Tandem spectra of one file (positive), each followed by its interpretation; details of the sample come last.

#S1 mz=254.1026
  (55.0548 17) C4H7+
  (84.0810 9) C5H10N+
  (101.0600 26) C5H9O2+
  (136.0763 8) C8H10NO+
  (140.0347 77) C6H6NO3+
  (154.0502 100) C7H8NO3+
  (155.0537 7)
  (195.1135 10)
  (237.1238 10)
  (254.1025 23) C12H16NO5+ (precursor)
Assignment: C12H16NO5+; most likely C12H15NO5 as [M+H]+. No structure assigned. Confidence 0.78. Observed at 66 s.

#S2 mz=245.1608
  (84.0812 11) C5H10N+
  (86.0967 23) C5H12N+
  (114.0666 100) C4H8N3O+
  (124.0873 24) C6H10N3+
  (168.1022 11) C9H14NO2+ (CH7N3O lost)
  (183.1139 15) C9H15N2O2+ (CH6N2O lost)
  (186.1135 15) C9H16NO3+ (CH5N3 lost)
  (188.0719 11)
  (199.1089 22) C9H15N2O3+ (CH6N2 lost)
  (245.1616 20) C10H21N4O3+ (precursor)
Assignment: C10H21N4O3+; most likely C10H20N4O3 as [M+H]+. No structure assigned. Class: Carboxylic acids and derivatives. Confidence 0.94. Observed at 68 s.
Chance of each structure for C10H20N4O3 [M+H]+: 0.06 CCC(C)C(NC(=O)CN(C)C(=N)N)C(=O)O | 0.05 CC(C)CC(NC(=O)CN(C)C(=N)N)C(=O)O | 0.89 other

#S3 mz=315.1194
  (70.0656 9) C4H8N+
  (175.0871 6) C10H11N2O+
  (191.0822 7) C10H11N2O2+
  (215.1394 9) C10H19N2O3+ (C3O4 lost)
  (219.0768 11) C11H11N2O3+ (C2H8O4 lost)
  (239.1031 14) C11H15N2O4+ (C2H4O3 lost)
  (265.0825 100) C12H13N2O5+ (CH6O2 lost)
  (266.0861 15)
  (285.1087 10) C12H17N2O6+ (CH2O lost)
  (315.1195 15) C13H19N2O7+ (precursor)
Assignment: C13H19N2O7+; most likely C13H18N2O7 as [M+H]+. No structure assigned. Class: Carboxylic acids and derivatives. Confidence 0.98. Observed at 70 s.
Chance of each structure for C13H18N2O7 [M+H]+: 0.11 COC1=C(NC(CO)C(=O)O)C=C(CO)CC1=NCC(=O)O (in silico) | 0.89 other

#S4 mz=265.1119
  (74.0604 5) C3H8NO+
  (86.0966 4) C5H12N+
  (114.0918 5) C6H12NO+
  (122.0717 100) C6H8N3+
  (123.0750 6)
  (144.0483 24) C6H10NOS+
  (207.0658 36)
Assignment: Composition C12H17N4OS+; not identified further. Class: Diazines. Confidence 0.98. Observed at 71 s.

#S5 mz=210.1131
  (62.0606 100) C2H8NO+
  (107.0494 72) C7H7O+
  (140.0347 27) C6H6NO3+ (C5H10 lost)
  (169.0612 15)
  (170.9144 15)
  (187.9174 18)
  (192.1024 20) C11H14NO2+ (H2O lost)
  (193.9309 45)
  (197.0564 29)
  (210.1131 52) C11H16NO3+ (precursor)
Assignment: C11H16NO3+; most likely C11H15NO3 as [M+H]+. No structure assigned. Confidence 0.94. Observed at 71 s.
Chance of each structure for C11H15NO3 [M+H]+: 0.14 N-(2-hydroxyethyl)-3-(4-hydroxyphenyl)propanamide, O=C(CCc1ccc(O)cc1)NCCO | 0.11 NCCOC(=O)CCc1ccc(O)cc1 (in silico) | 0.75 other

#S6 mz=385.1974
  (70.0655 12) C4H8N+
  (72.0811 4) C4H10N+
  (156.0768 5)
  (191.1186 6) C11H15N2O+
  (215.1396 10) C10H19N2O3+
  (237.1236 23) C12H17N2O3+
  (293.1864 4) C16H25N2O3+ (C2H4O4 lost)
  (339.1922 22) C17H27N2O5+ (CH2O2 lost)
  (340.1951 6)
  (385.1975 100) C18H29N2O7+ (precursor)
Assignment: Level 4: C18H28N2O7 | [M+H]+. Observed at 72 s.

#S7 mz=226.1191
  (55.0548 14) C4H7+
  (87.0443 11) C4H7O2+
  (101.0600 25) C5H9O2+
  (126.0554 53) C6H8NO2+
  (140.0824 9) C6H10N3O+ (C4H6O2 lost)
  (151.0869 12) C8H11N2O+ (C2H5NO2 lost)
  (181.1343 14)
  (208.1087 100) C10H14N3O2+ (H2O lost)
  (209.0927 48) C10H13N2O3+ (NH3 lost)
  (226.1191 70) C10H16N3O3+ (precursor)
Assignment: C10H16N3O3+; most likely C10H15N3O3 as [M+H]+. No structure assigned. Confidence 0.71. Observed at 72 s.

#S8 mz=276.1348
  (120.0812 34) C8H10N+
  (130.0656 21) C9H8N+
  (132.0813 35) C9H10N+
  (144.0813 59) C10H10N+
  (159.0920 100) C10H11N2+
  (166.0867 22) C9H12NO2+
  (170.0604 24) C11H8NO+
  (218.1053 25) C12H14N2O2+•
  (231.1132 13) C13H15N2O2+ (CH3NO lost)
  (259.1082 72) C14H15N2O3+ (NH3 lost)
Assignment: Composition C14H18N3O3+; not identified further. Class: Carboxylic acids and derivatives. Confidence 1.00. Observed at 74 s.

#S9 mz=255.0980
  (70.0656 44) C4H8N+
  (112.0760 18) C6H10NO+
  (116.0710 50) C5H10NO2+
  (120.0812 74) C8H10N+
  (147.0923 40) C9H11N2+
  (148.0764 28) C9H10NO+
  (164.0710 92) C9H10NO2+ (C2H5NO3 lost)
  (191.0822 100) C10H11N2O2+ (CH2O2 + H2O lost)
  (209.0925 21) C10H13N2O3+ (CH2O2 lost)
  (255.0983 33) C11H15N2O5+ (precursor)
Assignment: Composition C11H15N2O5+; not identified further. Class: Carboxylic acids and derivatives. Confidence 0.99. Observed at 76 s.

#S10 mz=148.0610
  (84.0447 100) C4H6NO+ (CH2O2 + H2O lost)
  (84.0810 8)
  (85.0481 5)
  (102.0552 30) C4H8NO2+ (CH2O2 lost)
  (130.0504 29) C5H8NO3+ (H2O lost)
  (130.0867 4)
  (148.0608 9) C5H10NO4+ (precursor)
Assignment: Neutral formula C5H9NO4 ([M+H]+); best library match glutamic acid, SMILES NC(CCC(=O)O)C(=O)O. (Organic acids and derivatives > Carboxylic acids and derivatives). Observed at 76 s.

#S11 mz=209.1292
  (62.0605 9) C2H8NO+
  (96.0446 25) C5H6NO+
  (107.0493 6) C7H7O+
  (109.0763 5) C6H9N2+
  (147.0921 10) C9H11N2+ (C2H6O2 lost)
  (149.0600 8) C9H9O2+ (C2H8N2 lost)
  (164.0707 3) C9H10NO2+ (C2H7N lost)
  (187.9171 4)
  (192.1026 4) C11H14NO2+ (NH3 lost)
  (209.1290 100) C11H17N2O2+ (precursor)
Assignment: Composition C11H17N2O2+; not identified further. Confidence 0.92. Observed at 77 s.

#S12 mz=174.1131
  (69.0703 7) C5H9+
  (95.0857 9) C7H11+ (CH5NO3 lost)
  (97.0650 6) C6H9O+ (C2H7NO2 lost)
  (106.9922 6)
  (125.0032 5)
  (138.0918 7) C8H12NO+ (2 H2O lost)
  (146.0605 16)
  (156.1022 100) C8H14NO2+ (H2O lost)
  (157.1056 10)
  (174.1128 6) C8H16NO3+ (precursor)
Assignment: C8H16NO3+; most likely C8H15NO3 as [M+H]+. No structure assigned. Confidence 0.78. Observed at 82 s.

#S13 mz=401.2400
  (70.0656 49) C4H8N+
  (72.0812 8) C4H10N+
  (86.0966 18) C5H12N+
  (110.0714 13) C5H8N3+
  (144.0814 13) C10H10N+
  (187.1083 100) C8H15N2O3+
  (187.1449 20) C9H19N2O2+
  (188.1118 11)
  (209.1404 9) C10H17N4O+
  (237.1354 9) C11H17N4O2+
Assignment: C18H33N4O6+; most likely C18H32N4O6 as [M+H]+. No structure assigned. Class: Polypeptides. Confidence 0.97. Observed at 83 s.
Chance of each structure for C18H32N4O6 [M+H]+: 0.08 CCC(C)C(NC(=O)C(N)C(C)O)C(=O)N1CCCC1C(=O)NC(C)C(=O)O (in silico) | 0.06 CC(C)CC(NC(=O)C(N)C(C)O)C(=O)N1CCCC1C(=O)NC(C)C(=O)O (in silico) | 0.86 other

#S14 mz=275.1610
  (84.0810 29) C5H10N+
  (86.0966 100) C5H12N+
  (144.0656 32) C6H10NO3+
  (159.0924 18) C10H11N2+
  (162.0764 66) C6H12NO4+
  (188.0718 12)
  (190.0874 18) C11H12NO2+ (CH11NO3 lost)
  (218.0817 29)
  (259.1082 15)
  (275.1620 13) C12H23N2O5+ (precursor)
Assignment: C12H23N2O5+; most likely C12H22N2O5 as [M+H]+. No structure assigned. Class: Carboxylic acids and derivatives. Confidence 0.93. Observed at 84 s.

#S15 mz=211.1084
  (72.0812 100) C4H10N+
  (122.0967 97) C8H12N+ (C2H3NO3 lost)
  (150.0917 42) C9H12NO+ (CH3NO2 lost)
  (152.0346 37) C7H6NO3+ (C3H9N lost)
  (154.0614 30)
  (167.1184 27) C9H15N2O+ (CO2 lost)
  (193.0978 31) C10H13N2O2+ (H2O lost)
  (193.9307 29)
  (194.0820 28) C10H12NO3+ (NH3 lost)
  (211.1082 64) C10H15N2O3+ (precursor)
Assignment: C10H15N2O3+; most likely C10H14N2O3 as [M+H]+. No structure assigned. Confidence 0.86. Observed at 88 s.
Chance of each structure for C10H14N2O3 [M+H]+: 0.10 NCCCCn1c(C=O)ccc1C(=O)O (in silico) | 0.90 other

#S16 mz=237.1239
  (86.0967 9) C5H12N+
  (90.9768 4)
  (120.0812 100) C8H10N+
  (121.0846 10)
  (237.1237 6) C12H17N2O3+ (precursor)
Assignment: C12H17N2O3+; most likely C12H16N2O3 as [M+H]+. No structure assigned. Class: Carboxylic acids and derivatives. Confidence 0.96. Observed at 89 s.

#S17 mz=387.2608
  (70.0655 8) C4H8N+
  (72.0812 100) C4H10N+
  (86.0967 8) C5H12N+
  (144.0812 4) C10H10N+
  (171.1496 49) C9H19N2O+
  (189.1240 42) C8H17N2O3+
  (199.1448 44) C10H19N2O2+
  (229.1546 5) C11H21N2O3+
  (298.2130 4) C15H28N3O3+ (C3H7NO2 lost)
Assignment: C18H35N4O5+; most likely C18H34N4O5 as [M+H]+. No structure assigned. Class: Polypeptides. Confidence 0.99. Observed at 89 s.
Chance of each structure for C18H34N4O5 [M+H]+: 0.14 CC(NC(=O)C(NC(=O)C(NC(=O)C(N)C(C)C)C(C)C)C(C)C)C(=O)O (in silico) | 0.86 other

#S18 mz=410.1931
  (55.0548 10) C4H7+
  (72.0811 100) C4H10N+
  (84.0446 13) C4H6NO+
  (102.0552 14) C4H8NO2+
  (136.0761 23) C8H10NO+
  (182.0817 23) C9H12NO3+
  (201.1240 70) C9H17N2O3+
  (229.1187 46) C10H17N2O4+
  (247.1073 12) C13H15N2O3+
  (293.1135 12) C14H17N2O5+
Assignment: C19H28N3O7+; most likely C19H27N3O7 as [M+H]+. No structure assigned. Class: Polypeptides. Confidence 0.98. Observed at 93 s.
Chance of each structure for C19H27N3O7 [M+H]+: 0.44 Val-Glu-Tyr, CC(C)C(N)C(=O)NC(CCC(=O)O)C(=O)NC(Cc1ccc(O)cc1)C(=O)O | 0.05 Glu-Val-Tyr, CC(C)C(NC(=O)C(N)CCC(=O)O)C(=O)NC(Cc1ccc(O)cc1)C(=O)O | 0.51 other

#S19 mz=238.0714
  (86.0966 9)
  (120.0812 55) C8H10N+
  (146.0605 49) C9H8NO+ (C2H4O4 lost)
  (152.0711 15) C8H10NO2+ (C3H2O3 lost)
  (164.0708 22) C9H10NO2+ (C2H2O3 lost)
  (174.0554 16) C10H8NO2+ (CH2O2 + H2O lost)
  (192.0661 100) C10H10NO3+ (CH2O2 lost)
  (193.0697 16)
  (193.9308 16)
  (238.0710 10) C11H12NO5+ (precursor)
Assignment: C11H12NO5+; most likely C11H11NO5 as [M+H]+. No structure assigned. Confidence 0.97. Observed at 94 s.
Chance of each structure for C11H11NO5 [M+H]+: 0.46 N-(carboxycarbonyl)-phenylalanine, O=C(O)C(=O)NC(Cc1ccccc1)C(=O)O | 0.54 other

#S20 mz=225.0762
  (101.0599 13) C5H9O2+
  (123.0444 13) C7H7O2+
  (124.0760 10)
  (126.0554 34)
  (151.0758 16) C9H11O2+ (C2H2O3 lost)
  (161.0600 65) C10H9O2+ (CH2O2 + H2O lost)
  (179.0707 100) C10H11O3+ (CH2O2 lost)
  (180.0739 9)
  (184.9702 9)
  (207.0656 22) C11H11O4+ (H2O lost)
Assignment: C11H13O5+; most likely C11H12O5 as [M+H]+. No structure assigned. Confidence 0.95. Observed at 96 s.

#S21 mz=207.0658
  (123.0444 24) C7H7O2+ (C4H4O2 lost)
  (133.0652 11) C9H9O+ (C2H2O3 lost)
  (149.0601 14) C9H9O2+ (C2H2O2 lost)
  (151.0760 23) C9H11O2+ (C2O2 lost)
  (161.0600 100) C10H9O2+ (CH2O2 lost)
  (162.0634 10)
  (179.0707 65) C10H11O3+ (CO lost)
  (184.9304 10)
  (184.9701 23)
  (202.9411 13)
Assignment: Composition C11H11O4+; not identified further. Confidence 1.00. Observed at 97 s.

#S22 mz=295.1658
  (84.0446 5) C4H6NO+
  (86.0966 9) C5H12N+
  (120.0811 25) C8H10N+
  (136.0762 100) C8H10NO+
  (137.0795 10)
  (166.0865 13) C9H12NO2+
  (191.1185 23)
  (254.1502 6)
  (295.1655 5) C15H23N2O4+ (precursor)
Assignment: Formula C15H22N2O4, ion [M+H]+. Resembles H-Tyr-Leu-OH (CC(C)CC(NC(=O)C(N)Cc1ccc(O)cc1)C(=O)O) but not peak for peak; possibly an isomer. Compound class: Carboxylic acids and derivatives. Observed at 101 s.

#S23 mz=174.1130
  (69.0702 9) C5H9+
  (95.0856 5) C7H11+ (CH5NO3 lost)
  (97.0649 5) C6H9O+ (C2H7NO2 lost)
  (106.9922 9)
  (125.0029 10)
  (138.0918 8) C8H12NO+ (2 H2O lost)
  (139.0759 6) C8H11O2+ (H2O + NH3 lost)
  (156.1021 100) C8H14NO2+ (H2O lost)
  (157.1057 11)
  (174.1128 12) C8H16NO3+ (precursor)
Assignment: C8H16NO3+; most likely C8H15NO3 as [M+H]+. No structure assigned. Confidence 0.79. Observed at 104 s.
Chance of each structure for C8H15NO3 [M+H]+: 0.10 8-amino-3-oxooctanoic acid, NCCCCCC(=O)CC(=O)O | 0.90 other

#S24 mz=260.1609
  (69.0703 24) C5H9+
  (86.0966 67) C5H12N+
  (141.0663 38) C6H9N2O2+
  (141.1028 60) C7H13N2O+
  (146.1179 44) C7H16NO2+
  (166.0866 100) C9H12NO2+ (C2H10N2O2 lost)
  (200.1399 44) C9H18N3O2+ (C2H4O2 lost)
  (201.1240 58) C9H17N2O3+ (C2H5NO lost)
  (226.1075 81)
  (243.1344 45) C11H19N2O4+ (NH3 lost)
Assignment: C11H22N3O4+; most likely C11H21N3O4 as [M+H]+. No structure assigned. Class: Carboxylic acids and derivatives. Confidence 0.97. Observed at 105 s.
Chance of each structure for C11H21N3O4 [M+H]+: 0.10 CCC(C)C(NC(=O)C(N)CC(N)=O)C(=O)OC (in silico) | 0.90 other

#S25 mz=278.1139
  (70.0655 21) C4H8N+
  (86.0967 76) C5H12N+
  (104.0709 43) C4H10NO2+
  (114.0665 100) C4H8N3O+
  (129.1030 18)
  (141.0666 15) C6H9N2O2+
  (215.1399 23)
  (234.1340 29)
  (260.1033 55) C13H14N3O3+ (H2O lost)
  (278.1142 68) C13H16N3O4+ (precursor)
Assignment: Composition C13H16N3O4+; not identified further. Confidence 0.92. Observed at 106 s.

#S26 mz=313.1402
  (86.0966 19) C5H12N+
  (192.1026 18) C11H14NO2+
  (208.0973 31) C11H14NO3+
  (218.0815 20) C12H12NO3+ (C2H9NO3 lost)
  (236.0921 100) C12H14NO4+ (C2H7NO2 lost)
  (237.0958 18)
  (260.0921 70) C14H14NO4+ (2 H2O + NH3 lost)
  (268.0974 17)
  (278.1030 54) C14H16NO5+ (H2O + NH3 lost)
  (279.1061 21)
Assignment: Composition C14H21N2O6+; not identified further. Confidence 0.93. Observed at 112 s.

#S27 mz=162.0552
  (80.9453 1)
  (84.9599 2)
  (116.0498 5) C8H6N+ (CH2O2 lost)
  (116.9723 1)
  (134.0605 10) C8H8NO+ (CO lost)
  (135.0637 1)
  (139.9827 3)
  (144.0448 7) C9H6NO+ (H2O lost)
  (145.0484 1)
  (162.0552 100) C9H8NO2+ (precursor)
Assignment: C9H8NO2+; most likely C9H7NO2 as [M+H]+. No structure assigned. Confidence 0.96. Observed at 113 s.

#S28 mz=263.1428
  (56.0501 46) C3H6N+
  (61.0112 10) C2H5S+
  (86.0966 6) C5H12N+
  (104.0531 100) C4H10NS+
  (105.0565 5)
  (122.0716 20)
  (132.1024 5) C6H14NO2+
  (144.0483 5) C6H10NOS+
  (215.1395 9) C10H19N2O3+ (CH4S lost)
  (263.1423 8) C11H23N2O3S+ (precursor)
Assignment: C11H23N2O3S+; most likely C11H22N2O3S as [M+H]+. No structure assigned. Class: Carboxylic acids and derivatives. Confidence 0.98. Observed at 114 s.
Chance of each structure for C11H22N2O3S [M+H]+: 0.30 methionylisoleucine, CCC(C)C(NC(=O)C(N)CCSC)C(=O)O | 0.17 Met-Leu, CSCCC(N)C(=O)NC(CC(C)C)C(=O)O | 0.53 other

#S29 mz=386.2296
  (70.0655 20) C4H8N+
  (72.0811 9) C4H10N+
  (84.0809 8) C5H10N+
  (86.0967 14) C5H12N+
  (110.0715 36) C5H8N3+
  (112.0871 8) C5H10N3+
  (156.0772 17) C6H10N3O2+
  (229.1550 11) C11H21N2O3+
  (340.2236 15) C17H30N3O4+ (CH2O2 lost)
  (386.2289 100) C18H32N3O6+ (precursor)
Assignment: Ion formula probably C18H32N3O6+. Confidence 0.74. Observed at 114 s.

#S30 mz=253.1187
  (70.0656 10) C4H8N+
  (84.0810 10) C5H10N+
  (86.0967 9) C5H12N+
  (162.0553 100) C9H8NO2+ (C3H9NO2 lost)
  (163.0586 14)
  (190.0507 26) C10H8NO3+ (C2H9NO lost)
  (208.0611 45) C10H10NO4+ (C2H7N lost)
  (208.0973 11) C11H14NO3+ (CH3NO lost)
  (235.1447 37)
  (253.1175 9) C12H17N2O4+ (precursor)
Assignment: Composition C12H17N2O4+; not identified further. Confidence 1.00. Observed at 116 s.

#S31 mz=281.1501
  (70.0655 5) C4H8N+
  (74.0605 6) C3H8NO+
  (116.0709 16) C5H10NO2+
  (120.0811 100) C8H10N+
  (121.0845 10)
  (134.0816 45) C5H12NO3+
  (144.0660 10) C6H10NO3+
  (263.1400 7) C14H19N2O3+ (H2O lost)
  (269.0772 5)
  (281.1496 6) C14H21N2O4+ (precursor)
Assignment: C14H21N2O4+; most likely C14H20N2O4 as [M+H]+. No structure assigned. Class: Carboxylic acids and derivatives. Confidence 0.99. Observed at 119 s.
Chance of each structure for C14H20N2O4 [M+H]+: 0.21 COC(=O)C(NC(=O)C(N)Cc1ccccc1)C(C)O (in silico) | 0.79 other

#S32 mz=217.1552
  (86.0966 84) C5H12N+
  (87.1000 4)
  (144.0812 28)
  (146.1180 100) C7H16NO2+ (C3H5NO lost)
  (147.1213 7)
  (157.1338 30) C8H17N2O+ (C2H4O2 lost)
  (217.1550 6) C10H21N2O3+ (precursor)
Assignment: C10H21N2O3+; most likely C10H20N2O3 as [M+H]+. No structure assigned. Class: Carboxylic acids and derivatives. Confidence 0.97. Observed at 120 s.

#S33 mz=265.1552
  (55.0548 6) C4H7+
  (72.0812 100) C4H10N+ (*C(N)C(C)C)
  (73.0845 5)
  (120.0812 10) C8H10N+ phenylalanine immonium
  (122.0716 11)
  (166.0866 14) C9H12NO2+ (C5H9NO lost)
  (265.1551 5) C14H21N2O3+ (precursor)
Assignment: Level 2: Valylphenylalanine | C14H20N2O3 | [M+H]+ | CC(C)C(N)C(O)=NC(Cc1ccccc1)C(=O)O. Compound class: Carboxylic acids and derivatives. Observed at 121 s.

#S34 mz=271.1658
  (70.0655 4) C4H8N+
  (72.0811 3) C4H10N+
  (84.0809 3) C5H10N+
  (86.0966 6) C5H12N+
  (94.0652 2) C6H8N+
  (136.0761 5) C8H10NO+
  (144.1022 3) C7H14NO2+
  (154.0866 3) C8H12NO2+
  (253.1548 3) C13H21N2O3+ (H2O lost)
  (271.1656 100) C13H23N2O4+ (precursor)
Assignment: Ion formula probably C13H23N2O4+. Confidence 0.57. Observed at 123 s.

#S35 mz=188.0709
  (69.0703 5)
  (84.0447 6) C4H6NO+
  (100.0759 51)
  (142.0655 15) C10H8N+ (CH2O2 lost)
  (146.0603 11) C9H8NO+ (C2H2O lost)
  (162.0552 48) C9H8NO2+ (C2H2 lost)
  (170.0603 100) C11H8NO+ (H2O lost)
  (170.0968 6)
  (171.0638 12)
  (188.0710 32) C11H10NO2+ (precursor)
Assignment: Composition C11H10NO2+; not identified further. May be an in-source fragment. Confidence 0.99. Observed at 124 s.

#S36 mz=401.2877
  (70.0655 89) C4H8N+
  (72.0811 19) C4H10N+
  (86.0966 57) C5H12N+
  (112.0872 27) C5H10N3+
  (183.1498 17) C10H19N2O+
  (225.1714 38) C11H21N4O+
  (229.1549 15) C11H21N2O3+
  (271.1767 17) C12H23N4O3+
  (288.2036 26) C12H26N5O3+
  (401.2876 100) C18H37N6O4+ (precursor)
Assignment: C18H37N6O4+; most likely C18H36N6O4 as [M+H]+. No structure assigned. Class: Polypeptides. Confidence 0.98. Observed at 124 s.
Chance of each structure for C18H36N6O4 [M+H]+: 0.08 Arg-Ile-Ile, CCC(C)C(NC(=O)C(NC(=O)C(N)CCCN=C(N)N)C(C)CC)C(=O)O | 0.04 Arg-Ile-Leu, CCC(C)C(NC(=O)C(N)CCCN=C(N)N)C(=O)NC(CC(C)C)C(=O)O | 0.04 Arg-Leu-Ile, CCC(C)C(NC(=O)C(CC(C)C)NC(=O)C(N)CCCN=C(N)N)C(=O)O | 0.84 other

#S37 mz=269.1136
  (84.0810 10) C5H10N+
  (134.0968 68) C9H12N+
  (161.1075 40) C10H13N2+
  (178.0867 85) C10H12NO2+ (C2H5NO3 lost)
  (179.0900 10)
  (197.1292 12) C10H17N2O2+ (C2O3 lost)
  (205.0977 100) C11H13N2O2+ (CH2O2 + H2O lost)
  (206.1012 14)
  (223.1081 13) C11H15N2O3+ (CH2O2 lost)
  (269.1134 19) C12H17N2O5+ (precursor)
Assignment: C12H17N2O5+; most likely C12H16N2O5 as [M+H]+. No structure assigned. Class: Carboxylic acids and derivatives. Confidence 0.99. Observed at 125 s.
Chance of each structure for C12H16N2O5 [M+H]+: 0.18 NC(CCCCn1c(C=O)ccc1C(=O)O)C(=O)O (in silico) | 0.82 other

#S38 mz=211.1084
  (81.0338 13) C5H5O+
  (150.0917 100) C9H12NO+ (CH3NO2 lost)
  (168.1024 27) C9H14NO2+ (HNCO lost)
  (176.0714 21) C10H10NO2+ (H2O + NH3 lost)
  (193.0501 17)
  (193.0977 12) C10H13N2O2+ (H2O lost)
  (193.9306 19)
  (194.0823 22) C10H12NO3+ (NH3 lost)
  (194.1295 24)
  (211.1082 21) C10H15N2O3+ (precursor)
Assignment: Ion formula probably C10H15N2O3+. Confidence 0.83. Observed at 126 s.

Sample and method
Organism: Homo sapiens
Instrument: Q Exactive
Material: feces
Method: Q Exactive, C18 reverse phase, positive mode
Extract: methanol-water (1:1)
Treatment: omnivore diet
Material form: aqueous
Study: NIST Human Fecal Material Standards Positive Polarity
